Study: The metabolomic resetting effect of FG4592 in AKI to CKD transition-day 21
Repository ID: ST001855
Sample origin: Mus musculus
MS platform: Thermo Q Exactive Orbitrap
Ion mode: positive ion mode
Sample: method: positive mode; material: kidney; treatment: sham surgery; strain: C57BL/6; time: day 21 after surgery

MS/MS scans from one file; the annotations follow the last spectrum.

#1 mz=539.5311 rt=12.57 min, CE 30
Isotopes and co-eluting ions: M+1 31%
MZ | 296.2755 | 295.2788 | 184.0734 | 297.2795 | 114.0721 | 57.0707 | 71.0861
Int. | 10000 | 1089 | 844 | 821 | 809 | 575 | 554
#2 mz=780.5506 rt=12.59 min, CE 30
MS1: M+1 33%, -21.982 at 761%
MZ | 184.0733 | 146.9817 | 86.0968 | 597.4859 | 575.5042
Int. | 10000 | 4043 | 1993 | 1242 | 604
annotation | - | C2H5NaO4P+ | C5H12N+ | - | -
#3 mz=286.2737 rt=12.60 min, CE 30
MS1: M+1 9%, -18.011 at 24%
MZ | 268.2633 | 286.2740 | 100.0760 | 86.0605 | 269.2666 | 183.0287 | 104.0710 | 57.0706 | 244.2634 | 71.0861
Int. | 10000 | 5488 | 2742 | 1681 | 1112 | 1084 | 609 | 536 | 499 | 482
annotation | C17H34NO+ (H2O lost) | precursor | C5H10NO+ | C4H8NO+ | - | - | C4H10NO2+ | C4H9+ | C15H34NO+ (C2H2O lost) | C5H11+

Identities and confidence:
1 (539.5311): Unknown.
2 (780.5506): The ion is C42H80NNaO8P+. This ion alone may not settle the call.
3 (286.2737): Ion C17H36NO2+, likely [M+H]+ of C17H35NO2; structure open.
